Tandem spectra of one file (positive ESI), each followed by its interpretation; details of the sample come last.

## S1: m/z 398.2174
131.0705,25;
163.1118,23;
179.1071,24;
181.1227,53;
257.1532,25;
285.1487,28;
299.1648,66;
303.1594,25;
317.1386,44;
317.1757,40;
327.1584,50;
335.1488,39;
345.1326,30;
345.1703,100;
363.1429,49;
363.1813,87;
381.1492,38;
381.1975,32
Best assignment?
Likely formula C20H28O7 ([M+NH4]+, ion C20H32NO7+). It comes off at 369 s.
Peaks: 131.0705 = C6H11O3+ | 163.1118 = C11H15O+ | 179.1071 = C11H15O2+ | 181.1227 = C11H17O2+ | 257.1532 = C17H21O2+ loss of C3H11NO5 | 285.1487 = C18H21O3+ loss of C2H11NO4 | 299.1648 = C19H23O3+ loss of CH9NO4 | 303.1594 = C18H23O4+ loss of C2H9NO3 | 317.1386 = C18H21O5+ loss of C2H11NO2 | 317.1757 = C19H25O4+ loss of CH7NO3 | 327.1584 = C20H23O4+ loss of H9NO3 | 335.1488 = C18H23O6+ loss of C2H9NO | 345.1703 = C20H25O5+ loss of 2 H2O + NH3 | 363.1813 = C20H27O6+ loss of H2O + NH3

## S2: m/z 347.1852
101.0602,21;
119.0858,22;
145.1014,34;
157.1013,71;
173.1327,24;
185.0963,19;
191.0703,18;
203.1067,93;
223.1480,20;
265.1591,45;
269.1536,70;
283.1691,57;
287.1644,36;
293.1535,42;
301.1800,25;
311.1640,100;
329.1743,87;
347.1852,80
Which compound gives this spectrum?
Composition C20H27O5+; not identified further. It comes off at 358 s.
Peaks: 101.0602 = C5H9O2+ | 119.0858 = C9H11+ | 145.1014 = C11H13+ | 157.1013 = C12H13+ loss of C8H14O5 | 173.1327 = C13H17+ loss of C7H10O5 | 185.0963 = C13H13O+ loss of C7H14O4 | 191.0703 = C11H11O3+ loss of C9H16O2 | 203.1067 = C13H15O2+ loss of C7H12O3 | 223.1480 = C17H19+ loss of C3H8O5 | 265.1591 = C19H21O+ loss of CH6O4 | 269.1536 = C18H21O2+ loss of C2H6O3 | 283.1691 = C19H23O2+ loss of CH2O2 + H2O | 287.1644 = C18H23O3+ loss of C2H4O2 | 293.1535 = C20H21O2+ loss of 3 H2O | 301.1800 = C19H25O3+ loss of CH2O2 | 311.1640 = C20H23O3+ loss of 2 H2O | 329.1743 = C20H25O4+ loss of H2O | 347.1852 = precursor

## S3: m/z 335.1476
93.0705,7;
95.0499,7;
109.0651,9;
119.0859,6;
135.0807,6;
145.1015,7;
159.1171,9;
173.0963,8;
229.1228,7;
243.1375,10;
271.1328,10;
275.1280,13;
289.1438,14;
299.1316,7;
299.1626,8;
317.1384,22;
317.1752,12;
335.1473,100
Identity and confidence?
Composition C18H23O6+; not identified further. It comes off at 363 s.
Peaks: 93.0705 = C7H9+ | 95.0499 = C6H7O+ | 109.0651 = C7H9O+ | 119.0859 = C9H11+ | 135.0807 = C9H11O+ | 145.1015 = C11H13+ loss of C7H10O6 | 159.1171 = C12H15+ loss of C6H8O6 | 173.0963 = C12H13O+ loss of C6H10O5 | 229.1228 = C15H17O2+ loss of C3H6O4 | 243.1375 = C16H19O2+ loss of C2H4O4 | 271.1328 = C17H19O3+ loss of CH2O2 + H2O | 275.1280 = C16H19O4+ loss of C2H4O2 | 289.1438 = C17H21O4+ loss of CH2O2 | 317.1384 = C18H21O5+ loss of H2O | 335.1473 = precursor

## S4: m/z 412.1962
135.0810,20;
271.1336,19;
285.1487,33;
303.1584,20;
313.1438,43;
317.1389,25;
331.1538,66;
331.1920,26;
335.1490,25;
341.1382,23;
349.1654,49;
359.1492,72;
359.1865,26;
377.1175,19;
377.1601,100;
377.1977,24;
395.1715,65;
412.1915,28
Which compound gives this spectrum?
Likely formula C20H26O8 ([M+NH4]+, ion C20H30NO8+). It comes off at 355 s.
Peaks: 135.0810 = C9H11O+ | 271.1336 = C17H19O3+ loss of C3H11NO5 | 285.1487 = C18H21O3+ loss of C2H9NO5 | 303.1584 = C18H23O4+ loss of C2H7NO4 | 313.1438 = C19H21O4+ loss of CH9NO4 | 317.1389 = C18H21O5+ loss of C2H9NO3 | 331.1538 = C19H23O5+ loss of CH7NO3 | 335.1490 = C18H23O6+ loss of C2H7NO2 | 341.1382 = C20H21O5+ loss of H9NO3 | 349.1654 = C19H25O6+ loss of CH5NO2 | 359.1492 = C20H23O6+ loss of 2 H2O + NH3 | 377.1601 = C20H25O7+ loss of H2O + NH3 | 395.1715 = C20H27O8+ loss of NH3

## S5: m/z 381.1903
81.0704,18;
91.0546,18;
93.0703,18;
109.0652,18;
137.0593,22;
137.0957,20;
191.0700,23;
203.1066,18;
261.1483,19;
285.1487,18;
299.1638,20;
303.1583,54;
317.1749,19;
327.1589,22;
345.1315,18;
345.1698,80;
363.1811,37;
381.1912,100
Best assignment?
Likely formula C20H28O7 ([M+H]+, ion C20H29O7+). It comes off at 357 s.
Peaks: 81.0704 = C6H9+ | 91.0546 = C7H7+ | 93.0703 = C7H9+ | 109.0652 = C7H9O+ | 137.0593 = C8H9O2+ | 137.0957 = C9H13O+ | 191.0700 = C11H11O3+ loss of C9H18O4 | 203.1066 = C13H15O2+ loss of C7H14O5 | 261.1483 = C16H21O3+ loss of C4H8O4 | 285.1487 = C18H21O3+ loss of C2H8O4 | 299.1638 = C19H23O3+ loss of CH6O4 | 303.1583 = C18H23O4+ loss of C2H6O3 | 317.1749 = C19H25O4+ loss of CH2O2 + H2O | 327.1589 = C20H23O4+ loss of 3 H2O | 345.1698 = C20H25O5+ loss of 2 H2O | 363.1811 = C20H27O6+ loss of H2O | 381.1912 = precursor

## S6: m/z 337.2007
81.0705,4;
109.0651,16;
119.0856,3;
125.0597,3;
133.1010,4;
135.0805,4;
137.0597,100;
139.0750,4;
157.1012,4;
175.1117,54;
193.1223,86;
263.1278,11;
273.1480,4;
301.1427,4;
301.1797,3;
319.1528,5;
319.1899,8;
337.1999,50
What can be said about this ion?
Tentative composition C19H29O5+. It comes off at 370 s.
Peaks: 81.0705 = C6H9+ | 109.0651 = C7H9O+ | 137.0597 = C8H9O2+ | 139.0750 = C8H11O2+ loss of C11H18O3 | 157.1012 = C12H13+ loss of C7H16O5 | 175.1117 = C12H15O+ loss of C7H14O4 | 193.1223 = C12H17O2+ loss of C7H12O3 | 263.1278 = C15H19O4+ loss of C4H10O | 319.1899 = C19H27O4+ loss of H2O | 337.1999 = precursor

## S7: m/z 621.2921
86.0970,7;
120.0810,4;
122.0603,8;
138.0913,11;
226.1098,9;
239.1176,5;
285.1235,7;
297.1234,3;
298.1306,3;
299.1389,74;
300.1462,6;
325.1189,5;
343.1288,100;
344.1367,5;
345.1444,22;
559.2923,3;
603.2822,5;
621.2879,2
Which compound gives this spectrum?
Likely formula C33H40N4O8 ([M+H]+, ion C33H41N4O8+). Class: Tetrapyrroles and derivatives. It comes off at 346 s.
Peaks: 86.0970 = C5H12N+ | 122.0603 = C7H8NO+ | 138.0913 = C8H12NO+ | 239.1176 = C15H15N2O+ | 285.1235 = C16H17N2O3+ | 299.1389 = C17H19N2O3+ | 325.1189 = C18H17N2O4+ | 343.1288 = C18H19N2O5+ | 345.1444 = C18H21N2O5+ | 603.2822 = C33H39N4O7+ loss of H2O | 621.2879 = precursor
Candidates for C33H40N4O8 [M+H]+, with the chance of each: C=CC1=C(C)C(=O)NC1(O)Cc1[nH]c(Cc2[nH]c3c(c2C)C(=O)CC3=C2NC(C(=O)O)C(C)C2CCC(=O)O)c(CC)c1CO: 16% | C=CC1=C(C)C(=O)NC1(O)Cc1[nH]c(Cc2[nH]c3c(c2C)C(=O)CC3=C2NC(CC(=O)O)C(C)C2CC(=O)O)c(CC)c1CO: 4% | other: 80%

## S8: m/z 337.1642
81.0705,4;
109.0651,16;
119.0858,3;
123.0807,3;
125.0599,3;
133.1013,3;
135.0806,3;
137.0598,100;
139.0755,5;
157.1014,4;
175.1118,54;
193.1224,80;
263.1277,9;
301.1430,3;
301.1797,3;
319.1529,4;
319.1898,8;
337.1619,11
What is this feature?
Likely formula C18H24O6 ([M+H]+, ion C18H25O6+). It comes off at 363 s.
Peaks: 81.0705 = C6H9+ | 109.0651 = C7H9O+ | 137.0598 = C8H9O2+ | 139.0755 = C8H11O2+ loss of C10H14O4 | 157.1014 = C12H13+ loss of C6H12O6 | 175.1118 = C12H15O+ loss of C6H10O5 | 193.1224 = C12H17O2+ loss of C6H8O4 | 263.1277 = C15H19O4+ loss of C3H6O2 | 319.1529 = C18H23O5+ loss of H2O | 337.1619 = precursor

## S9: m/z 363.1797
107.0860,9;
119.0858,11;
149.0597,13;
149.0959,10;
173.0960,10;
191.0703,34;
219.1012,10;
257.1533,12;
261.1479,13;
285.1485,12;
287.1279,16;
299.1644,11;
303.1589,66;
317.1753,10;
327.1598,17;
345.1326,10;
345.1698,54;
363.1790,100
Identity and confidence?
Composition C20H27O6+; not identified further. It comes off at 346 s.
Peaks: 107.0860 = C8H11+ | 119.0858 = C9H11+ | 149.0597 = C9H9O2+ | 149.0959 = C10H13O+ | 173.0960 = C12H13O+ loss of C8H14O5 | 191.0703 = C11H11O3+ loss of C9H16O3 | 219.1012 = C13H15O3+ loss of C7H12O3 | 257.1533 = C17H21O2+ loss of C3H6O4 | 261.1479 = C16H21O3+ loss of C4H6O3 | 285.1485 = C18H21O3+ loss of C2H6O3 | 287.1279 = C17H19O4+ loss of C3H8O2 | 299.1644 = C19H23O3+ loss of CH2O2 + H2O | 303.1589 = C18H23O4+ loss of C2H4O2 | 317.1753 = C19H25O4+ loss of CH2O2 | 327.1598 = C20H23O4+ loss of 2 H2O | 345.1698 = C20H25O5+ loss of H2O | 363.1790 = precursor

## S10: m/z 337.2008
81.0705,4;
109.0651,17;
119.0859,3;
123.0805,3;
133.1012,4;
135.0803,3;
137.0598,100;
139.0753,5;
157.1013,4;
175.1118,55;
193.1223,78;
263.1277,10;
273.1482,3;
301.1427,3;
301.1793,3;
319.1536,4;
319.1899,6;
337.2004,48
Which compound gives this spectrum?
Tentative composition C19H29O5+. It comes off at 365 s.
Peaks: 81.0705 = C6H9+ | 109.0651 = C7H9O+ | 137.0598 = C8H9O2+ | 139.0753 = C8H11O2+ loss of C11H18O3 | 157.1013 = C12H13+ loss of C7H16O5 | 175.1118 = C12H15O+ loss of C7H14O4 | 193.1223 = C12H17O2+ loss of C7H12O3 | 263.1277 = C15H19O4+ loss of C4H10O | 319.1899 = C19H27O4+ loss of H2O | 337.2004 = precursor

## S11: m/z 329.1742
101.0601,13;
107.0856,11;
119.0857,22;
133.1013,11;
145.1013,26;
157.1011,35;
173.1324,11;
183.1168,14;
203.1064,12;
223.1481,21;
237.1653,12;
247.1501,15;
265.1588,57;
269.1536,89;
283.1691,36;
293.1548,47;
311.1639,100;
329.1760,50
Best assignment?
Composition C20H25O4+; not identified further. It comes off at 353 s.
Peaks: 101.0601 = C5H9O2+ | 107.0856 = C8H11+ | 119.0857 = C9H11+ | 133.1013 = C10H13+ loss of C10H12O4 | 145.1013 = C11H13+ loss of C9H12O4 | 157.1011 = C12H13+ loss of C8H12O4 | 173.1324 = C13H17+ loss of C7H8O4 | 183.1168 = C14H15+ loss of C6H10O4 | 203.1064 = C13H15O2+ loss of C7H10O2 | 223.1481 = C17H19+ loss of C3H6O4 | 265.1588 = C19H21O+ loss of CH2O2 + H2O | 269.1536 = C18H21O2+ loss of C2H4O2 | 283.1691 = C19H23O2+ loss of CH2O2 | 293.1548 = C20H21O2+ loss of 2 H2O | 311.1639 = C20H23O3+ loss of H2O | 329.1760 = precursor

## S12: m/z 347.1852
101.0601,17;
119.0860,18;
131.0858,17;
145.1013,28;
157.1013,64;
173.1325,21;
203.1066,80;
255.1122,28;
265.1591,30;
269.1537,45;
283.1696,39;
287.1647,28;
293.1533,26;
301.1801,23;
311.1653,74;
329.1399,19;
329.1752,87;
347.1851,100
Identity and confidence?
Composition C20H27O5+; not identified further. It comes off at 364 s.
Peaks: 101.0601 = C5H9O2+ | 119.0860 = C9H11+ | 131.0858 = C10H11+ | 145.1013 = C11H13+ | 157.1013 = C12H13+ loss of C8H14O5 | 173.1325 = C13H17+ loss of C7H10O5 | 203.1066 = C13H15O2+ loss of C7H12O3 | 265.1591 = C19H21O+ loss of CH6O4 | 269.1537 = C18H21O2+ loss of C2H6O3 | 283.1696 = C19H23O2+ loss of CH2O2 + H2O | 287.1647 = C18H23O3+ loss of C2H4O2 | 293.1533 = C20H21O2+ loss of 3 H2O | 301.1801 = C19H25O3+ loss of CH2O2 | 311.1653 = C20H23O3+ loss of 2 H2O | 329.1752 = C20H25O4+ loss of H2O | 347.1851 = precursor

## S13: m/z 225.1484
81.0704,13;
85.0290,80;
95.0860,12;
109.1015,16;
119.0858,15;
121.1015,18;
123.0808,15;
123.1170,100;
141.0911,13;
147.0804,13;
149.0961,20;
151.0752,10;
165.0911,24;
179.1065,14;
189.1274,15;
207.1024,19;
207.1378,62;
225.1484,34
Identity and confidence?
Composition C13H21O3+; not identified further. It comes off at 347 s.
Peaks: 81.0704 = C6H9+ loss of C7H12O3 | 85.0290 = C4H5O2+ loss of C9H16O | 95.0860 = C7H11+ loss of C6H10O3 | 109.1015 = C8H13+ loss of C5H8O3 | 119.0858 = C9H11+ loss of C4H10O3 | 121.1015 = C9H13+ loss of C4H8O3 | 123.0808 = C8H11O+ loss of C5H10O2 | 123.1170 = C9H15+ loss of C4H6O3 | 141.0911 = C8H13O2+ loss of C5H8O | 147.0804 = C10H11O+ loss of C3H10O2 | 149.0961 = C10H13O+ loss of C3H8O2 | 151.0752 = C9H11O2+ loss of C4H10O | 165.0911 = C10H13O2+ loss of C3H8O | 179.1065 = C11H15O2+ loss of C2H6O | 189.1274 = C13H17O+ loss of 2 H2O | 207.1378 = C13H19O2+ loss of H2O | 225.1484 = precursor

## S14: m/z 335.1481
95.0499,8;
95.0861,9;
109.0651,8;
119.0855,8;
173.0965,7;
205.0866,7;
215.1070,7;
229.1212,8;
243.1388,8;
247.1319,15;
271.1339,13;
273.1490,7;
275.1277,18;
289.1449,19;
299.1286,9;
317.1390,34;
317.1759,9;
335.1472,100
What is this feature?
Composition C18H23O6+; not identified further. It comes off at 357 s.
Peaks: 95.0499 = C6H7O+ | 95.0861 = C7H11+ | 109.0651 = C7H9O+ | 119.0855 = C9H11+ | 173.0965 = C12H13O+ loss of C6H10O5 | 205.0866 = C12H13O3+ loss of C6H10O3 | 215.1070 = C14H15O2+ loss of C4H8O4 | 243.1388 = C16H19O2+ loss of C2H4O4 | 271.1339 = C17H19O3+ loss of CH2O2 + H2O | 273.1490 = C17H21O3+ loss of CH2O3 | 275.1277 = C16H19O4+ loss of C2H4O2 | 289.1449 = C17H21O4+ loss of CH2O2 | 299.1286 = C18H19O4+ loss of 2 H2O | 317.1390 = C18H21O5+ loss of H2O | 335.1472 = precursor

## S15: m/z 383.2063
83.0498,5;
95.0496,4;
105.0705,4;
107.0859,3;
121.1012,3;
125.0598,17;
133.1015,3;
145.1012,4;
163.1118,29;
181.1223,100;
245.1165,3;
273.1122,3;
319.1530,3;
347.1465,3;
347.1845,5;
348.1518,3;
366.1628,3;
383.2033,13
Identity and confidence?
Tentative composition C20H31O7+. It comes off at 350 s.
Peaks: 83.0498 = C5H7O+ | 95.0496 = C6H7O+ | 125.0598 = C7H9O2+ | 163.1118 = C11H15O+ | 181.1223 = C11H17O2+ | 347.1845 = C20H27O5+ loss of 2 H2O | 383.2033 = precursor

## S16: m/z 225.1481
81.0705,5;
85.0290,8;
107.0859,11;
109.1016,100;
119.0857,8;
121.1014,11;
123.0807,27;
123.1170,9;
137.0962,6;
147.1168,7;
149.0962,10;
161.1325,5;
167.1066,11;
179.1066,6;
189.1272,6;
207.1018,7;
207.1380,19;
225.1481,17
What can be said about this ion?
Likely formula C13H20O3 ([M+H]+, ion C13H21O3+). It comes off at 366 s.
Peaks: 81.0705 = C6H9+ loss of C7H12O3 | 85.0290 = C4H5O2+ loss of C9H16O | 107.0859 = C8H11+ loss of C5H10O3 | 109.1016 = C8H13+ loss of C5H8O3 | 119.0857 = C9H11+ loss of C4H10O3 | 121.1014 = C9H13+ loss of C4H8O3 | 123.0807 = C8H11O+ loss of C5H10O2 | 123.1170 = C9H15+ loss of C4H6O3 | 137.0962 = C9H13O+ loss of C4H8O2 | 147.1168 = C11H15+ loss of C2H6O3 | 149.0962 = C10H13O+ loss of C3H8O2 | 161.1325 = C12H17+ loss of CH2O2 + H2O | 167.1066 = C10H15O2+ loss of C3H6O | 179.1066 = C11H15O2+ loss of C2H6O | 189.1272 = C13H17O+ loss of 2 H2O | 207.1380 = C13H19O2+ loss of H2O | 225.1481 = precursor

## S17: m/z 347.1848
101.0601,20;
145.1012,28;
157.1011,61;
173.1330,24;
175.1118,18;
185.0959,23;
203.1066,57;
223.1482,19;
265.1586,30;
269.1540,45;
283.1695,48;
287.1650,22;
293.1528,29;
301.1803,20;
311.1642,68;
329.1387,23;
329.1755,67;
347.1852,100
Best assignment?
Composition C20H27O5+; not identified further. It comes off at 372 s.
Peaks: 101.0601 = C5H9O2+ | 145.1012 = C11H13+ | 157.1011 = C12H13+ loss of C8H14O5 | 173.1330 = C13H17+ loss of C7H10O5 | 175.1118 = C12H15O+ loss of C8H12O4 | 185.0959 = C13H13O+ loss of C7H14O4 | 203.1066 = C13H15O2+ loss of C7H12O3 | 223.1482 = C17H19+ loss of C3H8O5 | 265.1586 = C19H21O+ loss of CH6O4 | 269.1540 = C18H21O2+ loss of C2H6O3 | 283.1695 = C19H23O2+ loss of CH2O2 + H2O | 287.1650 = C18H23O3+ loss of C2H4O2 | 293.1528 = C20H21O2+ loss of 3 H2O | 301.1803 = C19H25O3+ loss of CH2O2 | 311.1642 = C20H23O3+ loss of 2 H2O | 329.1755 = C20H25O4+ loss of H2O | 347.1852 = precursor

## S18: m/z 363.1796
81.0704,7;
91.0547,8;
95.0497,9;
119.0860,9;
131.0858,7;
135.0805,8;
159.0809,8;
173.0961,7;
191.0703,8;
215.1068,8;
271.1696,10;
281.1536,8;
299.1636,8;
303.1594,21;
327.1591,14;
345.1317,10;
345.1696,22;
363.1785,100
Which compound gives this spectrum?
Likely formula C20H26O6 ([M+H]+, ion C20H27O6+). It comes off at 352 s.
Peaks: 81.0704 = C6H9+ | 91.0547 = C7H7+ | 95.0497 = C6H7O+ | 119.0860 = C9H11+ | 131.0858 = C10H11+ | 135.0805 = C9H11O+ | 159.0809 = C11H11O+ | 173.0961 = C12H13O+ loss of C8H14O5 | 191.0703 = C11H11O3+ loss of C9H16O3 | 215.1068 = C14H15O2+ loss of C6H12O4 | 271.1696 = C18H23O2+ loss of C2H4O4 | 281.1536 = C19H21O2+ loss of CH6O4 | 299.1636 = C19H23O3+ loss of CH2O2 + H2O | 303.1594 = C18H23O4+ loss of C2H4O2 | 327.1591 = C20H23O4+ loss of 2 H2O | 345.1696 = C20H25O5+ loss of H2O | 363.1785 = precursor

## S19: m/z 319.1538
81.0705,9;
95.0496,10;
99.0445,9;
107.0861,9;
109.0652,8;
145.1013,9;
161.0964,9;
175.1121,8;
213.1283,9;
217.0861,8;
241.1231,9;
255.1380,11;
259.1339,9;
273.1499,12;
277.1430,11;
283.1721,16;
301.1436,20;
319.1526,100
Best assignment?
Composition C18H23O5+; not identified further. It comes off at 359 s.
Peaks: 81.0705 = C6H9+ | 95.0496 = C6H7O+ | 99.0445 = C5H7O2+ | 107.0861 = C8H11+ | 109.0652 = C7H9O+ | 145.1013 = C11H13+ loss of C7H10O5 | 161.0964 = C11H13O+ loss of C7H10O4 | 175.1121 = C12H15O+ loss of C6H8O4 | 213.1283 = C15H17O+ loss of C3H6O4 | 217.0861 = C13H13O3+ loss of C5H10O2 | 241.1231 = C16H17O2+ loss of C2H6O3 | 255.1380 = C17H19O2+ loss of CH2O2 + H2O | 259.1339 = C16H19O3+ loss of C2H4O2 | 273.1499 = C17H21O3+ loss of CH2O2 | 277.1430 = C16H21O4+ loss of C2H2O | 301.1436 = C18H21O4+ loss of H2O | 319.1526 = precursor

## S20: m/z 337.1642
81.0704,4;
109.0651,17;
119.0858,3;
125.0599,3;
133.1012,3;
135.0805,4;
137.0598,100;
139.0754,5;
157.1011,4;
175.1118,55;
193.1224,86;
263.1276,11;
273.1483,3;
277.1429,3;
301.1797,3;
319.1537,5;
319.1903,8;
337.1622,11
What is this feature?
Likely formula C18H24O6 ([M+H]+, ion C18H25O6+). It comes off at 370 s.
Peaks: 81.0704 = C6H9+ | 109.0651 = C7H9O+ | 137.0598 = C8H9O2+ | 139.0754 = C8H11O2+ loss of C10H14O4 | 157.1011 = C12H13+ loss of C6H12O6 | 175.1118 = C12H15O+ loss of C6H10O5 | 193.1224 = C12H17O2+ loss of C6H8O4 | 263.1276 = C15H19O4+ loss of C3H6O2 | 319.1537 = C18H23O5+ loss of H2O | 337.1622 = precursor

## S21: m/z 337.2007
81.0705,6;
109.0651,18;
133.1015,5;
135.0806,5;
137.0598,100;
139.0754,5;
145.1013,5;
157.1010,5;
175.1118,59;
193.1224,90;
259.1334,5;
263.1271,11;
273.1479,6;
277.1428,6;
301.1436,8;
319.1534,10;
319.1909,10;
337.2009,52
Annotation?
Tentative composition C19H29O5+. It comes off at 352 s.
Peaks: 81.0705 = C6H9+ | 109.0651 = C7H9O+ | 133.1015 = C10H13+ | 135.0806 = C9H11O+ | 137.0598 = C8H9O2+ | 139.0754 = C8H11O2+ loss of C11H18O3 | 145.1013 = C11H13+ loss of C8H16O5 | 157.1010 = C12H13+ loss of C7H16O5 | 175.1118 = C12H15O+ loss of C7H14O4 | 193.1224 = C12H17O2+ loss of C7H12O3 | 259.1334 = C16H19O3+ loss of C3H10O2 | 263.1271 = C15H19O4+ loss of C4H10O | 273.1479 = C17H21O3+ loss of C2H8O2 | 277.1428 = C16H21O4+ loss of C3H8O | 319.1909 = C19H27O4+ loss of H2O | 337.2009 = precursor

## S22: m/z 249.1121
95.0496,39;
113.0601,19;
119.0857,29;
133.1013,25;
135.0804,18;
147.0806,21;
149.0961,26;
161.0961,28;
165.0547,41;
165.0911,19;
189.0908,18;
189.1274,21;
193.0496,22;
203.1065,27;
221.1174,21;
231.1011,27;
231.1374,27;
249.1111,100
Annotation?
Composition C14H17O4+; not identified further. It comes off at 350 s.
Peaks: 95.0496 = C6H7O+ loss of C8H10O3 | 113.0601 = C6H9O2+ loss of C8H8O2 | 119.0857 = C9H11+ loss of C5H6O4 | 133.1013 = C10H13+ loss of C4H4O4 | 135.0804 = C9H11O+ loss of C5H6O3 | 147.0806 = C10H11O+ loss of C4H6O3 | 149.0961 = C10H13O+ loss of C4H4O3 | 161.0961 = C11H13O+ loss of C3H4O3 | 165.0547 = C9H9O3+ loss of C5H8O | 165.0911 = C10H13O2+ loss of C4H4O2 | 189.0908 = C12H13O2+ loss of C2H4O2 | 193.0496 = C10H9O4+ loss of C4H8 | 203.1065 = C13H15O2+ loss of CH2O2 | 221.1174 = C13H17O3+ loss of CO | 231.1011 = C14H15O3+ loss of H2O | 249.1111 = precursor

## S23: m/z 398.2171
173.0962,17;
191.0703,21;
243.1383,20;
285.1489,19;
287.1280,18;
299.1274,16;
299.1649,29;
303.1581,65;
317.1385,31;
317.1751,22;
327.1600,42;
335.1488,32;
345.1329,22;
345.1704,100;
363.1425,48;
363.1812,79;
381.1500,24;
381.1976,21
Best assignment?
Likely formula C20H28O7 ([M+NH4]+, ion C20H32NO7+). It comes off at 361 s.
Peaks: 173.0962 = C12H13O+ | 191.0703 = C11H11O3+ | 285.1489 = C18H21O3+ loss of C2H11NO4 | 287.1280 = C17H19O4+ loss of C3H13NO3 | 299.1274 = C18H19O4+ loss of C2H13NO3 | 299.1649 = C19H23O3+ loss of CH9NO4 | 303.1581 = C18H23O4+ loss of C2H9NO3 | 317.1385 = C18H21O5+ loss of C2H11NO2 | 317.1751 = C19H25O4+ loss of CH7NO3 | 327.1600 = C20H23O4+ loss of H9NO3 | 335.1488 = C18H23O6+ loss of C2H9NO | 345.1704 = C20H25O5+ loss of 2 H2O + NH3 | 363.1812 = C20H27O6+ loss of H2O + NH3

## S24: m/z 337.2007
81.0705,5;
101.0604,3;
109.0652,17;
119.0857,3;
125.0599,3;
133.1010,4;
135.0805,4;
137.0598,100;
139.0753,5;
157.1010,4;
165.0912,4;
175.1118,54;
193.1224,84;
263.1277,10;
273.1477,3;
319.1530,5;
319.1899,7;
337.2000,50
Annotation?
Tentative composition C19H29O5+. It comes off at 359 s.
Peaks: 81.0705 = C6H9+ | 109.0652 = C7H9O+ | 137.0598 = C8H9O2+ | 139.0753 = C8H11O2+ loss of C11H18O3 | 175.1118 = C12H15O+ loss of C7H14O4 | 193.1224 = C12H17O2+ loss of C7H12O3 | 263.1277 = C15H19O4+ loss of C4H10O | 319.1899 = C19H27O4+ loss of H2O | 337.2000 = precursor

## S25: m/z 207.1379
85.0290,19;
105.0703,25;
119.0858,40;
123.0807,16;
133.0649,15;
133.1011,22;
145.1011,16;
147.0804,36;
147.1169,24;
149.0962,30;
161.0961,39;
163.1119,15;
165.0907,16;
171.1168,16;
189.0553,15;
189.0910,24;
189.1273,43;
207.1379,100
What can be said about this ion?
Composition C13H19O2+; not identified further. It comes off at 347 s.
Peaks: 85.0290 = C4H5O2+ loss of C9H14 | 105.0703 = C8H9+ loss of C5H10O2 | 119.0858 = C9H11+ loss of C4H8O2 | 123.0807 = C8H11O+ loss of C5H8O | 133.0649 = C9H9O+ loss of C4H10O | 133.1011 = C10H13+ loss of C3H6O2 | 145.1011 = C11H13+ loss of C2H6O2 | 147.0804 = C10H11O+ loss of C3H8O | 147.1169 = C11H15+ loss of C2H4O2 | 149.0962 = C10H13O+ loss of C3H6O | 161.0961 = C11H13O+ loss of C2H6O | 163.1119 = C11H15O+ loss of C2H4O | 165.0907 = C10H13O2+ loss of C3H6 | 171.1168 = C13H15+ loss of 2 H2O | 189.1273 = C13H17O+ loss of H2O | 207.1379 = precursor

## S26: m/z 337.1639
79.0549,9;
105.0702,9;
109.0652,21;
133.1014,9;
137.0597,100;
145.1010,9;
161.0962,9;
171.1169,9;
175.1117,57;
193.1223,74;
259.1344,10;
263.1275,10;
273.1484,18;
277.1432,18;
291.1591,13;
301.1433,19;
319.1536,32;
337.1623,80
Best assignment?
Not annotated. It comes off at 347 s.

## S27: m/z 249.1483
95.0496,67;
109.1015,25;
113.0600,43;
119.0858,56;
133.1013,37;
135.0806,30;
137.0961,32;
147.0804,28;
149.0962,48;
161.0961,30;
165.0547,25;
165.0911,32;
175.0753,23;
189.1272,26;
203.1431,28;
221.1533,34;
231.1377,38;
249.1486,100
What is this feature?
Likely formula C15H20O3 ([M+H]+, ion C15H21O3+). It comes off at 346 s.
Peaks: 95.0496 = C6H7O+ loss of C9H14O2 | 109.1015 = C8H13+ loss of C7H8O3 | 113.0600 = C6H9O2+ loss of C9H12O | 119.0858 = C9H11+ loss of C6H10O3 | 133.1013 = C10H13+ loss of C5H8O3 | 135.0806 = C9H11O+ loss of C6H10O2 | 137.0961 = C9H13O+ loss of C6H8O2 | 147.0804 = C10H11O+ loss of C5H10O2 | 149.0962 = C10H13O+ loss of C5H8O2 | 161.0961 = C11H13O+ loss of C4H8O2 | 165.0547 = C9H9O3+ loss of C6H12 | 165.0911 = C10H13O2+ loss of C5H8O | 175.0753 = C11H11O2+ loss of C4H10O | 189.1272 = C13H17O+ loss of C2H4O2 | 203.1431 = C14H19O+ loss of CH2O2 | 221.1533 = C14H21O2+ loss of CO | 231.1377 = C15H19O2+ loss of H2O | 249.1486 = precursor

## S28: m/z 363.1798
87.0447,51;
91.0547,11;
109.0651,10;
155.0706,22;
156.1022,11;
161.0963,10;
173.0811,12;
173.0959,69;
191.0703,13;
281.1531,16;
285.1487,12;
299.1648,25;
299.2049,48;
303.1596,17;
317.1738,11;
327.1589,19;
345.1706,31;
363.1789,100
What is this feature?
Composition C20H27O6+; not identified further. It comes off at 365 s.
Peaks: 87.0447 = C4H7O2+ | 91.0547 = C7H7+ | 109.0651 = C7H9O+ | 155.0706 = C8H11O3+ | 161.0963 = C11H13O+ | 173.0811 = C8H13O4+ loss of C12H14O2 | 173.0959 = C12H13O+ loss of C8H14O5 | 191.0703 = C11H11O3+ loss of C9H16O3 | 281.1531 = C19H21O2+ loss of CH6O4 | 285.1487 = C18H21O3+ loss of C2H6O3 | 299.1648 = C19H23O3+ loss of CH2O2 + H2O | 303.1596 = C18H23O4+ loss of C2H4O2 | 317.1738 = C19H25O4+ loss of CH2O2 | 327.1589 = C20H23O4+ loss of 2 H2O | 345.1706 = C20H25O5+ loss of H2O | 363.1789 = precursor

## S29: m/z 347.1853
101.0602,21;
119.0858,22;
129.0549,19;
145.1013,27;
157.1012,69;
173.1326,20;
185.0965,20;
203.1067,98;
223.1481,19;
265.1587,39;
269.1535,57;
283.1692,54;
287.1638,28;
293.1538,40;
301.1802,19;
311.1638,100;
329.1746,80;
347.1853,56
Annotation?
Composition C20H27O5+; not identified further. It comes off at 352 s.
Peaks: 101.0602 = C5H9O2+ | 119.0858 = C9H11+ | 129.0549 = C6H9O3+ | 145.1013 = C11H13+ | 157.1012 = C12H13+ loss of C8H14O5 | 173.1326 = C13H17+ loss of C7H10O5 | 185.0965 = C13H13O+ loss of C7H14O4 | 203.1067 = C13H15O2+ loss of C7H12O3 | 223.1481 = C17H19+ loss of C3H8O5 | 265.1587 = C19H21O+ loss of CH6O4 | 269.1535 = C18H21O2+ loss of C2H6O3 | 283.1692 = C19H23O2+ loss of CH2O2 + H2O | 287.1638 = C18H23O3+ loss of C2H4O2 | 293.1538 = C20H21O2+ loss of 3 H2O | 301.1802 = C19H25O3+ loss of CH2O2 | 311.1638 = C20H23O3+ loss of 2 H2O | 329.1746 = C20H25O4+ loss of H2O | 347.1853 = precursor

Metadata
Source given for the study: environmental samples
Mass spectrometer: Q Exactive
Preparation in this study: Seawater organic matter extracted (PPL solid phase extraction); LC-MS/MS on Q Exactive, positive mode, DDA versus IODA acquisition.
Material: seawater dissolved organic matter
Method: IODA acquisition, positive mode
Data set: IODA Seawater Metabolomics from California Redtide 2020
